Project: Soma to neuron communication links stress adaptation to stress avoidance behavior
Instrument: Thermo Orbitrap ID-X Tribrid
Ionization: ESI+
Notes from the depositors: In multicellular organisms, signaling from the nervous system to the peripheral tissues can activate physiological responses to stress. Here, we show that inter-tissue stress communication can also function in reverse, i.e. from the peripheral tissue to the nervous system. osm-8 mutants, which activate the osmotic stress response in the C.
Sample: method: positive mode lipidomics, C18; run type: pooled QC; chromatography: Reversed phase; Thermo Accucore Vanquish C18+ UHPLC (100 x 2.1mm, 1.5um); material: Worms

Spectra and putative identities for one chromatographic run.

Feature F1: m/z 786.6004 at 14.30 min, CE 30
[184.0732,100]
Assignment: Lipid: PC 36:2 (C44H84NO8P, [M+H]+). Sum composition; the individual chains are not resolved.
Peak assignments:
- m/z 184.0732 C5H15NO4P+

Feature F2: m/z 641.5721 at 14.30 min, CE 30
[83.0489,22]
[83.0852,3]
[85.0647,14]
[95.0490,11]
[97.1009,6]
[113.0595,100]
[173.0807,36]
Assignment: Best ion formula, uncertain: C39H77O6+. (p = 0.61).
Peak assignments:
- m/z 173.0807 C8H13O4+
- m/z 113.0595 C6H9O2+
- m/z 97.1009 C7H13+
- m/z 95.0490 C6H7O+
- m/z 85.0647 C5H9O+
- m/z 83.0489 C5H7O+

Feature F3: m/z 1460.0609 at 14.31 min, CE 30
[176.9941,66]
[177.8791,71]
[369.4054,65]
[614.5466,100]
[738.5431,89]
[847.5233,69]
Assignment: Unknown.

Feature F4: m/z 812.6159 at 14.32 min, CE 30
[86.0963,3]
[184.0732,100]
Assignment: Ion C46H87NO8P+, likely [M+H]+ of C46H86NO8P; structure open. (p = 0.97).
Peak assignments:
- m/z 184.0732 C5H15NO4P+

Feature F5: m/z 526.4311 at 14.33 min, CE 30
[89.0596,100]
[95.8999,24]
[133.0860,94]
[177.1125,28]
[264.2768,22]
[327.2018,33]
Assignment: Ion C27H60NO8+, likely [M+NH4]+ of C27H56O8; structure open. Likely class: Organooxygen compounds. (p = 0.97).
Candidates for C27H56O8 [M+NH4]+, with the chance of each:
- CCCCCCCCCCCCCOCCOCCOCCOCCOCCOCCOCCO, p=0.19
- CCCCCCCCCCCC(C)OCCOCCOCCOCCOCCOCCOCCO (in silico), p=0.10
- something else, p=0.71

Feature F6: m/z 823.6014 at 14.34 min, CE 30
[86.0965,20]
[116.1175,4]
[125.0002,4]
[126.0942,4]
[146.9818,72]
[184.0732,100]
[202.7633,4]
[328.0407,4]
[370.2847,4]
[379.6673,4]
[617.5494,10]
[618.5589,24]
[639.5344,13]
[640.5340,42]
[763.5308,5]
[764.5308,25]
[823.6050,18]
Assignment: Unknown.

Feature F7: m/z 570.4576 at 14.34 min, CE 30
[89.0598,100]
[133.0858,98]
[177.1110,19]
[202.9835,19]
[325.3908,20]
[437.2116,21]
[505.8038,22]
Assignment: Ion C29H64NO9+, likely [M+NH4]+ of C29H60O9; structure open. Likely class: Organooxygen compounds. (p = 0.91).
Peak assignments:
- m/z 177.1110 C8H17O4+
- m/z 133.0858 C6H13O3+
- m/z 89.0598 C4H9O2+
Candidates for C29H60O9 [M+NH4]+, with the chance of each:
- CCCCCCCCCCCC(C)OCCOCCOCCOCCOCCOCCOCCOCCO, p=0.26
- CCCCCCCCCCCCCOCCOCCOCCOCCOCCOCCOCCOCCO, p=0.14
- CCCCCCCCCCC(CC)OCCOCCOCCOCCOCCOCCOCCOCCO (in silico), p=0.04
- CCCCCCC(CCCCCC)OCCOCCOCCOCCOCCOCCOCCOCCO (in silico), p=0.03
- something else, p=0.53

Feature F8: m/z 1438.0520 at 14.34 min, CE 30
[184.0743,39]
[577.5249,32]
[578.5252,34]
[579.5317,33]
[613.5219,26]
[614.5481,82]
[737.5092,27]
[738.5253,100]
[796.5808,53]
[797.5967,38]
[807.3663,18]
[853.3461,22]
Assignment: No confident match or formula.

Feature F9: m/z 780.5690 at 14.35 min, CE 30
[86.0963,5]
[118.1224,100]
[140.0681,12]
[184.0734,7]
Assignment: Unassigned.

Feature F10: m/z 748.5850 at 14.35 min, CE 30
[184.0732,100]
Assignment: Ion C41H83NO8P+, likely [M+H]+ of C41H82NO8P; structure open. (p = 0.99).
Peak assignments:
- m/z 184.0732 C5H15NO4P+

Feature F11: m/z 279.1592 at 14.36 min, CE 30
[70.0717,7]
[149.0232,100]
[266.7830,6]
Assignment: Ion formula C16H23O4+; adduct and structure open. (p = 0.91).
Peak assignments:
- m/z 149.0232 C8H5O3+ (C8H18O lost)
Candidates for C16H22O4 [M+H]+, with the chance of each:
- Diisobutyl phthalate, CC(C)COC(=O)c1ccccc1C(=O)OCC(C)C, p=0.26
- Dibutyl phthalate, CCCCOC(=O)c1ccccc1C(=O)OCCCC, p=0.06
- Octyl hydrogen phthalate, CCCCCCCCOC(=O)c1ccccc1C(=O)O, p=0.05
- something else, p=0.63

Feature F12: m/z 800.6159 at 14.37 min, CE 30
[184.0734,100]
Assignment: Ion C45H87NO8P+, likely [M+H]+ of C45H86NO8P; structure open. (p = 0.98).
Peak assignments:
- m/z 184.0734 C5H15NO4P+

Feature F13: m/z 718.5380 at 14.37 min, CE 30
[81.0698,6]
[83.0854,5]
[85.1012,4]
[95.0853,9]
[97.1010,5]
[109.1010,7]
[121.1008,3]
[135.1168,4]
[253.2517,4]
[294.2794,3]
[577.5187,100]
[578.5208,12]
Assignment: Lipid: PE 34:1 (C39H76NO8P, [M+H]+).
Peak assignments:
- m/z 577.5187 C37H69O4+ (C2H8NO4P lost)
- m/z 253.2517 C17H33O+
- m/z 109.1010 C8H13+
- m/z 97.1010 C7H13+
- m/z 95.0853 C7H11+
- m/z 85.1012 C6H13+
- m/z 83.0854 C6H11+
- m/z 81.0698 C6H9+

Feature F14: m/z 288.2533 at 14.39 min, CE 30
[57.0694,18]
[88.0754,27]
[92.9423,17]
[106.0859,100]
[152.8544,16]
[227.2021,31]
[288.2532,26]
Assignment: Lauryl diethanolamide, CCCCCCCCCCCC(=O)N(CCO)CCO or a close isomer (C16H33NO3, [M+H]+). (p = 0.96).
Peak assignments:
- m/z 288.2532 C16H34NO3+ precursor
- m/z 106.0859 C4H12NO2+ (C12H22O lost)
- m/z 88.0754 C4H10NO+
- m/z 57.0694 C4H9+
Candidates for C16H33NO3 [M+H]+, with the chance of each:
- Lauryl diethanolamide, CCCCCCCCCCCC(=O)N(CCO)CCO, p=0.15
- something else, p=0.85

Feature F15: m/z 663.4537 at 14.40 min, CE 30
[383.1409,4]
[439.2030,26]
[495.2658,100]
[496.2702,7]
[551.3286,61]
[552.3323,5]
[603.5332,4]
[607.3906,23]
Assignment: Level 2: Tris(2,4-di-tert-butylphenyl)phosphate | C42H63O4P | [M+H]+ | CC(C)(C)c1ccc(OP(=O)(Oc2ccc(C(C)(C)C)cc2C(C)(C)C)Oc2ccc(C(C)(C)C)cc2C(C)(C)C)c(C(C)(C)C)c1.
Peak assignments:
- m/z 607.3906 C38H56O4P+ (C4H8 lost)
- m/z 551.3286 C34H48O4P+ (C8H16 lost)
- m/z 495.2658 C30H40O4P+ (C12H24 lost)
- m/z 439.2030 C26H32O4P+
- m/z 383.1409 C22H24O4P+

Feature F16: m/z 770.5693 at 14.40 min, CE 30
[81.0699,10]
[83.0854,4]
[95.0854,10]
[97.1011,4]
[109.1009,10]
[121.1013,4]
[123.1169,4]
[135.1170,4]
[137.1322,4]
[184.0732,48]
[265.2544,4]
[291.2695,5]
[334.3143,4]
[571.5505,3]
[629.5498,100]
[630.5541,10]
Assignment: Ion formula C43H81NO8P+; adduct and structure open. (p = 1.00).
Peak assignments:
- m/z 629.5498 C41H73O4+ (C2H8NO4P lost)
- m/z 184.0732 C5H15NO4P+
- m/z 135.1170 C10H15+
- m/z 123.1169 C9H15+
- m/z 121.1013 C9H13+
- m/z 109.1009 C8H13+
- m/z 97.1011 C7H13+
- m/z 95.0854 C7H11+
- m/z 83.0854 C6H11+
- m/z 81.0699 C6H9+

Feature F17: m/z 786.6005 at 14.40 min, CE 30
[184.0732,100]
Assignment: Ion formula C44H85NO8P+; adduct and structure open. Likely class: Glycerophospholipids. (p = 1.00).
Peak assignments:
- m/z 184.0732 C5H15NO4P+

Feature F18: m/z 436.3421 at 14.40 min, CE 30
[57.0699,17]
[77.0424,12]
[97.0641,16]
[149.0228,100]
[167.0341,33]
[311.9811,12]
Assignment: Ion C26H46NO4+, likely [M+NH4]+ of C26H42O4; structure open. Likely class: Benzene and substituted derivatives. (p = 0.95).
Peak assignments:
- m/z 167.0341 C8H7O4+
- m/z 149.0228 C8H5O3+
- m/z 97.0641 C6H9O+
- m/z 57.0699 C4H9+
Candidates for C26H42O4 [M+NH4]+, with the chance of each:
- Dinonyl phthalate, CCCCCCCCCOC(=O)c1ccccc1C(=O)OCCCCCCCCC, p=0.10
- bis(2-ethylheptyl) benzene-1,2-dicarboxylate, CCCCCC(CC)COC(=O)c1ccccc1C(=O)OCC(CC)CCCCC, p=0.05
- Di(2,6-dimethyl-4-heptyl) phthalate, CC(C)CC(CC(C)C)OC(=O)c1ccccc1C(=O)OC(CC(C)C)CC(C)C, p=0.05
- dinonan-2-yl benzene-1,3-dicarboxylate, CCCCCCCC(C)OC(=O)c1cccc(C(=O)OC(C)CCCCCCC)c1, p=0.04
- something else, p=0.76

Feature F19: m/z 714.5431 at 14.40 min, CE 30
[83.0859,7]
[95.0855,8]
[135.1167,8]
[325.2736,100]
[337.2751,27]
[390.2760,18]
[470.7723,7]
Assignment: Ion formula C40H77NO7P+; adduct and structure open. Likely class: Glycerophospholipids. (p = 0.99).
Peak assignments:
- m/z 390.2760 C20H41NO4P+
- m/z 337.2751 C24H35N+•
- m/z 325.2736 C20H37O3+
- m/z 135.1167 C10H15+
- m/z 95.0855 C7H11+
- m/z 83.0859 C6H11+

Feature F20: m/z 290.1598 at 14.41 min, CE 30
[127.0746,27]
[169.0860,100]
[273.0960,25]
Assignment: Ion formula C13H24NO6+; adduct and structure open. (p = 0.91).
Peak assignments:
- m/z 169.0860 C9H13O3+ (C4H11NO3 lost)
- m/z 127.0746 C7H11O2+ (C6H13NO4 lost)

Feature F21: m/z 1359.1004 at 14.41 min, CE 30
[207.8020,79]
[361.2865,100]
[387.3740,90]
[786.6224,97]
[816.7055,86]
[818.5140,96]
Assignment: Not annotated.

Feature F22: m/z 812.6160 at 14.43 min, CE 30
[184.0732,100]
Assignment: [M+H]+ of PC 38:3, C46H86NO8P. (p = 0.96).
Peak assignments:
- m/z 184.0732 C5H15NO4P+
